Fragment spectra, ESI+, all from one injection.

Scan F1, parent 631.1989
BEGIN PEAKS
  307.0927 999 "C14H15N2O6+"
  146.0599 637 "C9H8NO+"
  349.1043 520
  216.0626 395 "C9H12O6+•"
  188.0699 367 "C11H10NO2+"
  174.0533 338
  261.0876 210 "C13H13N2O4+"
  289.0818 210 "C14H13N2O5+"
  331.0918 169 "C16H15N2O6+"
  308.0936 166
  469.1444 155 "C20H25N2O11+ (loss of C6H10O5)"
  192.0664 135
  189.0744 100
  350.1038 96
  373.1017 89 "C18H17N2O7+"
  451.1385 81
  147.0610 79
  385.1028 71
  290.0852 63
  254.0777 57
  217.0724 54
  309.0996 52
  134.0450 52 "C4H8NO4+"
END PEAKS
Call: Likely formula C26H34N2O16 ([M+H]+, ion C26H35N2O16+). Confidence 0.98. Elutes at 0.6 min.
Candidates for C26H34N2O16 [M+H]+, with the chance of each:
- O=C(O)CC(NC(=O)CC1C(=O)N(C2OC(CO)C(OC3OC(CO)C(O)C(O)C3O)C(O)C2O)c2ccccc21)C(=O)O, p=0.10
- O=C(O)CC(NC(=O)Cc1cn(C2OC(CO)C(O)C(O)C2OC2OC(CO)C(O)C(O)C2O)c2cccc(O)c12)C(=O)O (in silico), p=0.03
- not listed, p=0.87

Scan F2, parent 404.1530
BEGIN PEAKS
  404.1537 999 "C15H27NNaO10+ (precursor)"
  287.1111 140 "C13H19O7+ (loss of C2H8NNaO3)"
  242.1007 131
  333.1129 37
END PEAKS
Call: Likely formula C15H27NO10 ([M+Na]+, ion C15H27NNaO10+). Confidence 0.93. Elutes at 0.6 min.
Candidates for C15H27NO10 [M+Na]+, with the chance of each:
- CC(C)(COC1OC(CO)C(O)C(O)C1O)C(O)C(=O)NCCC(=O)O, p=0.19
- not listed, p=0.81

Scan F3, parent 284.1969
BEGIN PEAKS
  266.1867 999 "C14H24N3O2+ (loss of H2O)"
  125.0705 991 "C6H9N2O+ (loss of C8H17NO2)"
  124.0863 754 "C6H10N3+ (loss of C8H16O3)"
  142.0973 666 "C6H12N3O+ (loss of C8H14O2)"
  107.0603 443 "C6H7N2+ (loss of C8H19NO3)"
  81.0449 390 "C4H5N2+"
  248.1750 358 "C14H22N3O+ (loss of 2 H2O)"
  153.0551 301 "C8H9O3+ (loss of C6H17N3)"
  95.0611 277 "C5H7N2+ (loss of C9H19NO3)"
  284.1972 220 "C14H26N3O3+ (precursor)"
  267.1899 194
  82.0474 81
  154.0611 76
  143.1014 72
  97.1029 66
  181.0272 64
  108.0637 63
  145.0642 60 "C10H9O+ (loss of C4H17N3O2)"
  105.0697 52 "C8H9+ (loss of C6H17N3O3)"
END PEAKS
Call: Likely formula C14H25N3O3 ([M+H]+, ion C14H26N3O3+). Confidence 0.98. Elutes at 0.7 min.
Candidates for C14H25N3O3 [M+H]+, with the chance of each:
- CCCCCC(O)CC(=O)NC(CO)Cc1cnc[nH]1 (in silico), p=0.07
- CCC(O)CCCCC(=O)NC(CO)Cc1cnc[nH]1 (in silico), p=0.03
- O=C(CCCCCCCO)NC(CO)Cc1cnc[nH]1 (in silico), p=0.03
- not listed, p=0.87

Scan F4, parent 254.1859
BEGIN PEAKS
  95.0601 999 "C5H7N2+ (loss of C8H17NO2)"
  112.0866 597 "C5H10N3+ (loss of C8H14O2)"
  236.1754 148 "C13H22N3O+ (loss of H2O)"
  254.1846 86 "C13H24N3O2+ (precursor)"
  96.0649 83
  83.0489 44 "C5H7O+ (loss of C8H17N3O)"
  218.1598 36
  83.0943 36
END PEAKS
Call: Likely formula C13H23N3O2 ([M+H]+, ion C13H24N3O2+). Confidence 0.99. Elutes at 1.2 min.
Candidates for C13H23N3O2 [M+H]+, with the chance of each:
- CCCCCC(O)CC(=O)NCCc1cnc[nH]1 (in silico), p=0.13
- not listed, p=0.87

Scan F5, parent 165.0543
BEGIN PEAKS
  119.0490 999 "C8H7O+ (loss of CH2O2)"
  91.0541 816 "C7H7+ (loss of C2H2O3)"
  147.0435 502 "C9H7O2+ (loss of H2O)"
  120.0532 124
  148.0472 79
  92.0571 75
  95.0516 58
  65.0412 52
  89.0397 43
  117.0303 35
END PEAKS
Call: Composition C9H9O3+; not identified further. Likely class: Cinnamic acids and derivatives. Confidence 1.00. Elutes at 1.8 min.

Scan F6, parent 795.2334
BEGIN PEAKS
  409.1104 999
  410.1143 231
  411.1615 105 "C18H28NaO9+"
  185.0428 29
  411.1173 28
  247.0558 19
  412.1659 17
  209.1184 14
  225.0757 12
END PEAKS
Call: Composition C34H44NaO20+; not identified further. Confidence 0.97. Elutes at 2.8 min.

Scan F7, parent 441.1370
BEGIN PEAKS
  441.1364 999 "C18H26NaO11+ (precursor)"
  317.0835 104 "C11H18NaO9+ (loss of C7H8O2)"
  309.0934 52 "C13H18NaO7+ (loss of C5H8O4)"
  219.0184 23
  237.0244 14 "C7H9O9+"
  229.0708 11 "C10H13O6+"
  318.0888 10
  177.0062 9
  343.0708 8
  201.0052 7
  158.9951 7
  301.0871 5
END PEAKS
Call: Likely formula C18H26O11 ([M+Na]+, ion C18H26NaO11+). Confidence 0.95. Elutes at 2.9 min.

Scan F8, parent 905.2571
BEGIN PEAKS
  303.0501 999 "C15H11O7+"
  465.1030 798 "C21H21O12+"
  466.1062 200
  304.0537 156
  627.1541 80 "C27H31O17+"
  628.1616 32
  305.0554 26
  467.1116 24
  129.0553 23
  345.0581 17
  147.0660 17
  261.0959 16
  435.0944 15
  85.0294 14
  97.0279 14
  597.1475 12
  465.0321 12
END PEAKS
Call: Likely formula C38H48O25 ([M+H]+, ion C38H49O25+). Confidence 0.97. Elutes at 3.0 min.

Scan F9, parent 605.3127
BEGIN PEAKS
  173.1287 999 "C8H17N2O2+"
  201.1233 856 "C9H17N2O3+"
  330.1671 736
  243.1339 158
  215.1413 141 "C13H17N3+•"
  86.0959 130 "C5H12N+"
  174.1308 124
  331.1697 119
  163.0723 118 "C6H7N6+"
  312.1541 100 "C14H22N3O5+"
  197.1261 94
  202.1258 79
  405.1943 66 "C11H29N6O10+"
  276.1561 64
  443.2419 64
  149.0722 62
  198.1318 54
  165.0507 53
  444.2554 53 "C17H38N3O10+ (loss of C8H7N3O)"
  531.2852 50
  216.1455 46
  302.1695 46 "C13H24N3O5+"
  530.2857 44
END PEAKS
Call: Likely formula C25H44N6O11 ([M+H]+, ion C25H45N6O11+). Likely class: Polypeptides. Confidence 0.99. Elutes at 3.2 min.

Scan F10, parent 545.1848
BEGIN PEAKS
  383.1313 999 "C16H24NaO9+ (loss of C6H10O5)"
  385.1488 391 "C18H25O9+ (loss of C4H9NaO5)"
  384.1377 219 "C16H25NaO9+•"
  185.0385 197
  545.1844 187 "C22H34NaO14+ (precursor)"
  221.0785 87 "C10H14NaO4+"
  186.0472 52
  386.1496 51
  165.0886 49 "C8H14NaO2+"
END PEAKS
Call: Likely formula C22H34O14 ([M+Na]+, ion C22H34NaO14+). Confidence 0.98. Elutes at 3.3 min.

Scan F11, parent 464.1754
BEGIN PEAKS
  153.0544 999 "C8H9O3+"
  317.0824 720
  121.0274 402 "C7H5O2+"
  219.0167 233
  97.0280 185 "C5H5O2+"
  213.1079 158
  105.0704 155 "C8H9+"
  167.0692 153 "C9H11O3+"
  195.0997 147
  165.0902 146 "C10H13O2+"
  119.0859 142 "C9H11+"
  85.0275 140 "C4H5O2+"
  147.0788 138
  133.0503 136
  337.0899 131 "C16H17O8+ (loss of C3H13NO4)"
  154.0555 125
  115.0394 122 "C5H7O3+"
  145.0491 122 "C6H9O4+"
  237.0293 108
  163.0646 104
  149.0972 100
  213.0793 99
  127.0391 93 "C6H7O3+"
  168.0719 90
  351.0619 89
  69.0334 88 "C4H5O+"
  179.0516 83
  175.0356 80
END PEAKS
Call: Composition C19H30NO12+; not identified further. Confidence 1.00. Elutes at 3.3 min.

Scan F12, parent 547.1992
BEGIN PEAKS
  223.0934 999 "C10H16NaO4+"
  385.1469 866 "C16H26NaO9+ (loss of C6H10O5)"
  547.1992 332 "C22H36NaO14+ (precursor)"
  386.1509 200
  224.0973 138
  383.1318 126 "C16H24NaO9+ (loss of C6H12O5)"
  545.1827 62
  137.0988 55
  207.1404 47
  384.1372 44
  387.1548 40
  185.0406 36
  161.1362 28
  494.0043 25
  308.0860 21
END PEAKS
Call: Likely formula C22H36O14 ([M+Na]+, ion C22H36NaO14+). Confidence 0.98. Elutes at 3.3 min.

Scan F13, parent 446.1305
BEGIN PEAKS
  152.0565 999 "C5H6N5O+"
  177.0545 174 "C10H9O3+"
  163.0376 166 "C7H5N3O2+•"
  153.0577 108
  145.0289 70 "C9H5O2+"
  181.0642 42 "C13H9O+"
  443.1849 41
END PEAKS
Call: Likely formula C19H19N5O8 ([M+H]+, ion C19H20N5O8+). Confidence 0.97. Elutes at 3.4 min.
Candidates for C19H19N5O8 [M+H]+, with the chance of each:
- O=C(C=Cc1ccc(O)c(O)c1)Nc1nc2c(ncn2C2OC(CO)C(O)C2O)c(=O)[nH]1 (in silico), p=0.21
- not listed, p=0.79

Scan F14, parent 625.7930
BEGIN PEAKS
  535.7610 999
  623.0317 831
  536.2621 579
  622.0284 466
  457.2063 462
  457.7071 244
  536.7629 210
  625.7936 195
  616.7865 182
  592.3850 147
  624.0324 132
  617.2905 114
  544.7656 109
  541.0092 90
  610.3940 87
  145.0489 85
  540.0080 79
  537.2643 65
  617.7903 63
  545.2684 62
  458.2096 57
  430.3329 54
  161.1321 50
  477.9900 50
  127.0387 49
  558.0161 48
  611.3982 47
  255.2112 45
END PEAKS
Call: Unknown. Elutes at 3.6 min.

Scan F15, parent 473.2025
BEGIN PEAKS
  123.0798 999 "C8H11O+"
  95.0857 747 "C7H11+"
  207.1372 743 "C13H19O2+"
  149.0953 540 "C10H13O+"
  189.1267 335 "C13H17O+"
  135.1173 300 "C10H15+"
  161.1329 265 "C12H17+"
  165.1279 172 "C11H17O+"
  208.1427 155
  113.0598 154 "C6H9O2+"
  127.0397 146
  119.0836 137
  121.1012 135 "C9H13+"
  179.1443 121
  96.0892 119
  151.0741 111 "C9H11O2+"
  124.0830 107
  151.1463 98
  147.1155 90
  150.1002 82
  163.1090 73
  137.0964 69 "C9H13O+"
  145.0500 66 "C6H9O4+"
  86.0950 61
  105.0179 59 "C3H5O4+"
  85.0640 56 "C5H9O+"
  156.0780 55
  93.0727 54
END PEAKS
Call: Likely formula C22H32O11 ([M+H]+, ion C22H33O11+). Confidence 0.91. Elutes at 3.7 min.

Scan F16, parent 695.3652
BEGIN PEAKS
  695.3643 999 "C37H51N4O9+ (precursor)"
  222.1119 373 "C12H16NO3+"
  293.1861 184 "C16H25N2O3+"
  223.1145 58
  531.3166 38 "C28H43N4O6+ (loss of C9H8O3)"
  294.1884 38
  457.2326 36 "C25H33N2O6+"
  513.3058 26
  474.2598 16 "C25H36N3O6+"
  532.3231 16
  221.1295 14
  123.0435 14
  165.0545 12
  163.0390 12
  514.3112 12
  678.3376 11
  693.3561 9
  458.2369 9
  236.1276 8
  475.2611 7
  677.3489 6
END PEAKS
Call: Likely formula C37H50N4O9 ([M+H]+, ion C37H51N4O9+). Confidence 0.99. Elutes at 3.7 min.
Candidates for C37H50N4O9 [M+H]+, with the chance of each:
- NCCCN(CCCCN(CCCNC(=O)CCc1ccc(O)c(O)c1)C(=O)CCc1ccc(O)c(O)c1)C(=O)CCc1ccc(O)c(O)c1, p=0.19
- O=C(CCc1ccc(O)c(O)c1)NCCCNCCCCN(CCCNC(=O)CCc1ccc(O)c(O)c1)C(=O)CCc1ccc(O)c(O)c1 (in silico), p=0.19
- not listed, p=0.62

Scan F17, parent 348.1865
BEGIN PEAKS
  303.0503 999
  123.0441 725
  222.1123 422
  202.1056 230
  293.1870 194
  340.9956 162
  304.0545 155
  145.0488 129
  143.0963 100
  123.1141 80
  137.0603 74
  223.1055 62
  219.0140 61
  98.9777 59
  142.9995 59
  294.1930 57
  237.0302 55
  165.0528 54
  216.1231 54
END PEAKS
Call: Unknown. Elutes at 3.7 min.

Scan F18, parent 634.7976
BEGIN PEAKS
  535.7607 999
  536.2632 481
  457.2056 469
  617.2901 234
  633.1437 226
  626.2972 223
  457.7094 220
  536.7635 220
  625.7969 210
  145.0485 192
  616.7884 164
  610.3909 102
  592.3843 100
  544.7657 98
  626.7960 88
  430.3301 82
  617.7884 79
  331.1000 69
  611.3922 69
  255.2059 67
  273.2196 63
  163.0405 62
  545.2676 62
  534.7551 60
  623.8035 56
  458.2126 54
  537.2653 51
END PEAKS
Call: Not annotated. Elutes at 3.9 min.

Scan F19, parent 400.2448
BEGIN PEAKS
  238.1910 999 "C13H24N3O+ (loss of C6H10O5)"
  112.0864 326 "C5H10N3+"
  95.0607 230 "C5H7N2+"
  239.1949 113
  220.1813 73 "C13H22N3+ (loss of C6H12O6)"
  165.0174 58 "C8H5O4+"
  400.2444 38 "C19H34N3O6+ (precursor)"
  285.0744 36
  113.0881 27
  163.0392 25
  107.0853 22
  109.0294 20
  97.0288 17
  179.0357 14
  135.1158 13
  127.0361 12
  183.0272 12
  161.1016 10
  145.1008 10
  99.0435 10
  165.1302 10
END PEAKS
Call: Likely formula C19H33N3O6 ([M+H]+, ion C19H34N3O6+). Confidence 0.93. Elutes at 3.9 min.
Candidates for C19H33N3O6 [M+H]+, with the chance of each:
- CCCCCCCC(=O)NCCc1cncn1C1OC(CO)C(O)C(O)C1O (in silico), p=0.18
- not listed, p=0.82

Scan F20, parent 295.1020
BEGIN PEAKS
  97.0283 999 "C5H5O2+ (loss of C6H14O7)"
  115.0392 948 "C5H7O3+ (loss of C6H12O6)"
  85.0287 738 "C4H5O2+"
  133.0491 469 "C5H9O4+ (loss of C6H10O5)"
  73.0288 288 "C3H5O2+"
  69.0348 182
  127.0374 173
  145.0483 137 "C6H9O4+ (loss of C5H10O5)"
  71.0131 115 "C3H3O2+"
  109.0295 98
  98.0297 51
  81.0333 45 "C5H5O+"
  116.0386 45
  179.0375 38
  87.0415 34
  86.0235 28
END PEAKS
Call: Composition C11H19O9+; not identified further. Confidence 1.00. Elutes at 4.0 min.

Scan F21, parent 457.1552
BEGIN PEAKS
  145.0490 999 "C6H9O4+"
  97.0287 444 "C5H5O2+"
  115.0387 430 "C5H7O3+"
  127.0385 402 "C6H7O3+"
  85.0288 383 "C4H5O2+"
  133.0486 277 "C5H9O4+"
  163.0596 277 "C6H11O5+"
  295.1019 156 "C11H19O9+ (loss of C6H10O5)"
  73.0295 138
  414.3379 121
  241.0691 100 "C11H13O6+"
  415.3384 90
  259.0814 87 "C11H15O7+ (loss of C6H14O7)"
  109.0287 84 "C6H5O2+"
  273.2220 77
  146.0515 64
  432.3438 58
  91.0387 58 "C3H7O3+"
  433.3496 54
  255.2093 48
  274.2219 44
  128.0414 35
  223.0587 35
  69.0339 33
  87.0438 32
  98.0309 30
  325.1123 28
  99.0443 26
END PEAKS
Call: Composition C17H29O14+; not identified further. Confidence 0.97. Elutes at 4.0 min.

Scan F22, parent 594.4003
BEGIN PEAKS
  576.3900 999 "C33H54NO7+ (loss of H2O)"
  577.3917 411
  255.2104 353 "C19H27+"
  435.2744 223 "C25H39O6+ (loss of C8H17NO2)"
  594.4005 210 "C33H56NO8+ (precursor)"
  161.1322 78 "C12H17+"
  256.2141 74
  578.3932 73
  436.2773 69
  273.2206 54 "C19H29O+"
  547.3623 36
  147.1161 35
  149.0956 28
  574.3740 22
  159.1169 18
  548.3655 17
  145.1007 15
  145.0495 13
  274.2246 13
  163.1120 12
  592.3855 12
  140.1056 12
  173.1326 12
  162.1354 11
  519.3331 11
  437.2795 11
  91.0393 10
END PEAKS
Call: Likely formula C33H55NO8 ([M+H]+, ion C33H56NO8+). Likely class: Steroids and steroid derivatives. Confidence 0.94. Elutes at 4.1 min.
Candidates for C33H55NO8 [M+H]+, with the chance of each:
- CC1CNC2(OC3CC4C5CCC6CC(OC7OC(CO)C(O)C(O)C7O)CCC6(C)C5CCC4(C)C3C2C)C(O)C1 (in silico), p=0.18
- not listed, p=0.82

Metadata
Source given for the study: food metagenome
MS platform: maXis
Extract: ethanol
Material: food and beverage
Method: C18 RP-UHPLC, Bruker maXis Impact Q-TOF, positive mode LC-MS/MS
Dataset: Global Foodomics dataset 3500
